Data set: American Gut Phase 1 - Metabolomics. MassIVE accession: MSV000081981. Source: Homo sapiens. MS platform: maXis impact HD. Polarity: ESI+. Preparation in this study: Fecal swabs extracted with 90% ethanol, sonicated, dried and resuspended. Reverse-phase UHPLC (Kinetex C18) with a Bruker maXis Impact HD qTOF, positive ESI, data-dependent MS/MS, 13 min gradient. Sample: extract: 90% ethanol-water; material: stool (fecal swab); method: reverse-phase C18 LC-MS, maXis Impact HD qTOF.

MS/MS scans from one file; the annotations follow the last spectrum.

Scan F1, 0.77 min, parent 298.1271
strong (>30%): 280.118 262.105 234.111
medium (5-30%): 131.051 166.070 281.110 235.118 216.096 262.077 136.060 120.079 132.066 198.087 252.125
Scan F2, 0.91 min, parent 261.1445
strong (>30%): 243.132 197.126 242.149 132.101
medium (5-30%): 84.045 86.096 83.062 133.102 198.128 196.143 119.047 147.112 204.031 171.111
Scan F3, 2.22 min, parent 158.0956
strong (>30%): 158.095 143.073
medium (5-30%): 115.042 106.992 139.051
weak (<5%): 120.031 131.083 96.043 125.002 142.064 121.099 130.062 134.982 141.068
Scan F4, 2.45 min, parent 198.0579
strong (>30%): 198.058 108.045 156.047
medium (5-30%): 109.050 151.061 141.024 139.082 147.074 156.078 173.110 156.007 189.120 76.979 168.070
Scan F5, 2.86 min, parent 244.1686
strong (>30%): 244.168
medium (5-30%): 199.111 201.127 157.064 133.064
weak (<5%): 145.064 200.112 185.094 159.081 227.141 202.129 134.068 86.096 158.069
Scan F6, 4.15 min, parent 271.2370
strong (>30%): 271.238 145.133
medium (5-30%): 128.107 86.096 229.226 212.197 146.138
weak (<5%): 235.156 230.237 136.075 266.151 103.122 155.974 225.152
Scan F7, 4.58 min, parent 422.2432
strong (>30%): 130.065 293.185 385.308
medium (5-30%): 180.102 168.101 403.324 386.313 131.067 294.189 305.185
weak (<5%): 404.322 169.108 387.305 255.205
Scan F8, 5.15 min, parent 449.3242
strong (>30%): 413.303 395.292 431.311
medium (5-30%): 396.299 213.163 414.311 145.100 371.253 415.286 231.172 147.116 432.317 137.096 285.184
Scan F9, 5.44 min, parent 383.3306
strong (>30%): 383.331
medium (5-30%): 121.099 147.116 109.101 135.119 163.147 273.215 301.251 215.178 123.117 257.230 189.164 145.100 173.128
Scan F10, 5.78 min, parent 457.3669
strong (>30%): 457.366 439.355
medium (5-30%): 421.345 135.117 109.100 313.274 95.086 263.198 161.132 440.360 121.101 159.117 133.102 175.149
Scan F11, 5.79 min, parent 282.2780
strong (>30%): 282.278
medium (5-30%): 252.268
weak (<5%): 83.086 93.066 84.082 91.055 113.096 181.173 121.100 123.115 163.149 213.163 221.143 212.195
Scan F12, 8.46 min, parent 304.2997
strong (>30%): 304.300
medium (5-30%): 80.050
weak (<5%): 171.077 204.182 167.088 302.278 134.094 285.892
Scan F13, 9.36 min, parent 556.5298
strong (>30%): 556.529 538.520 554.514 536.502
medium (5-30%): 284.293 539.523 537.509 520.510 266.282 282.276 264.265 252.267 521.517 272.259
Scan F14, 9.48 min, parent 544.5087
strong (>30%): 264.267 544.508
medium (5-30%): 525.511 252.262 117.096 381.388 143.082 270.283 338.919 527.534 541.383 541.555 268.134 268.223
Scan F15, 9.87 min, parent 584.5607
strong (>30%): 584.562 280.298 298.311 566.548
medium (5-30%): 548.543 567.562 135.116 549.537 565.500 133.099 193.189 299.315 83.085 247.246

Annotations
F1 (298.1271): The ion is C14H20NO6+.
Peak assignments: 120.079 = C8H10N+; 132.066 = C5H10NO3+; 136.060 = C4H10NO4+; 166.070 = C5H12NO5+; 234.111 = C13H16NO3+ (loss of CH2O2 + H2O); 262.105 = C14H16NO4+ (loss of 2 H2O); 280.118 = C14H18NO5+ (loss of H2O)
F2 (261.1445): Likely formula C11H20N2O5 ([M+H]+, ion C11H21N2O5+).
Peak assignments: 84.045 = C4H6NO+; 86.096 = C5H12N+; 132.101 = C6H14NO2+; 147.112 = C6H15N2O2+; 171.111 = C8H15N2O2+ (loss of C3H6O3); 243.132 = C11H19N2O4+ (loss of H2O)
Possible structures for C11H20N2O5 [M+H]+ (probability): Glu-Leu, CC(C)CC(NC(=O)C(N)CCC(=O)O)C(=O)O, p=17%; glutamylisoleucine, CCC(C)C(NC(=O)C(N)CCC(=O)O)C(=O)O, p=14%; gamma-Glutamylleucine, CC(C)CC(NC(=O)CCC(N)C(=O)O)C(=O)O, p=5%; something else, p=64%
F3 (158.0956): The ion is C11H12N+. May be an in-source fragment.
Peak assignments: 141.068 = C11H9+ (loss of NH3); 142.064 = C10H8N+ (loss of CH4); 158.095 = precursor
F4 (198.0579): The ion is C9H12NO2S+. (p = 1.00).
Peak assignments: 108.045 = C6H6NO+ (loss of C3H6OS); 156.047 = C7H10NOS+ (loss of C2H2O); 198.058 = precursor
F5 (244.1686): The ion is C16H22NO+. (p = 1.00).
Peak assignments: 133.064 = C9H9O+; 145.064 = C10H9O+ (loss of C6H13N); 157.064 = C11H9O+ (loss of C5H13N); 159.081 = C11H11O+ (loss of C5H11N); 185.094 = C13H13O+ (loss of C3H9N); 199.111 = C14H15O+ (loss of C2H7N); 201.127 = C14H17O+ (loss of C2H5N); 227.141 = C16H19O+ (loss of NH3); 244.168 = precursor
F6 (271.2370): Likely formula C15H30N2O2 ([M+H]+, ion C15H31N2O2+).
Peak assignments: 86.096 = C5H12N+; 128.107 = C7H14NO+; 145.133 = C7H17N2O+; 229.226 = C13H29N2O+ (loss of C2H2O); 271.238 = precursor
Possible structures for C15H30N2O2 [M+H]+ (probability): CCCCCCCC(=O)NCCCCCNC(C)=O (in silico), p=22%; something else, p=78%
F7 (422.2432): Likely formula C25H31N3O3 ([M+H]+, ion C25H32N3O3+). (p = 0.95).
Peak assignments: 130.065 = C9H8N+; 168.101 = C9H14NO2+; 180.102 = C10H14NO2+; 293.185 = C16H25N2O3+; 305.185 = C17H25N2O3+
F8 (449.3242): The ion is C27H45O5+. Likely class: Steroids and steroid derivatives. (p = 0.97).
Peak assignments: 137.096 = C9H13O+; 145.100 = C11H13+; 147.116 = C11H15+; 213.163 = C16H21+; 231.172 = C16H23O+; 395.292 = C27H39O2+ (loss of 3 H2O); 413.303 = C27H41O3+ (loss of 2 H2O); 415.286 = C26H39O4+ (loss of CH6O); 431.311 = C27H43O4+ (loss of H2O)
F9 (383.3306): The ion is C27H43O+.
Peak assignments: 109.101 = C8H13+; 121.099 = C9H13+; 123.117 = C9H15+; 145.100 = C11H13+; 147.116 = C11H15+; 163.147 = C12H19+; 189.164 = C14H21+; 215.178 = C16H23+; 301.251 = C21H33O+ (loss of C6H10); 383.331 = precursor
F10 (457.3669): Likely formula C30H48O3 ([M+H]+, ion C30H49O3+).
Peak assignments: 95.086 = C7H11+; 109.100 = C8H13+; 121.101 = C9H13+; 133.102 = C10H13+; 135.117 = C10H15+; 159.117 = C12H15+; 161.132 = C12H17+; 175.149 = C13H19+; 263.198 = C17H27O2+; 313.274 = C19H37O3+; 421.345 = C30H45O+ (loss of 2 H2O); 439.355 = C30H47O2+ (loss of H2O); 457.366 = precursor
F11 (282.2780): The ion is C18H36NO+. May be an in-source fragment. (p = 0.99).
Peak assignments: 83.086 = C6H11+; 91.055 = C7H7+; 113.096 = C7H13O+; 121.100 = C9H13+; 123.115 = C9H15+; 252.268 = C17H34N+ (loss of CH2O); 282.278 = precursor
F12 (304.2997): The ion is C21H38N+. Likely class: Pyridines and derivatives.
Peak assignments: 80.050 = C5H6N+; 304.300 = precursor
F13 (556.5298): Likely formula C34H69NO4 ([M+H]+, ion C34H70NO4+).
Peak assignments: 252.267 = C17H34N+; 264.265 = C18H34N+; 266.282 = C18H36N+; 272.259 = C16H34NO2+; 282.276 = C18H36NO+; 284.293 = C18H38NO+; 520.510 = C34H66NO2+ (loss of 2 H2O); 538.520 = C34H68NO3+ (loss of H2O); 556.529 = precursor
F14 (544.5087): Best ion formula, uncertain: C36H66NO2+.
Peak assignments: 264.267 = C18H34N+; 544.508 = precursor
F15 (584.5607): Best ion formula, uncertain: C36H74NO4+. (p = 0.85).
Peak assignments: 83.085 = C6H11+; 133.099 = C10H13+; 135.116 = C10H15+; 280.298 = C19H38N+; 298.311 = C19H40NO+; 548.543 = C36H70NO2+ (loss of 2 H2O); 566.548 = C36H72NO3+ (loss of H2O); 584.562 = precursor
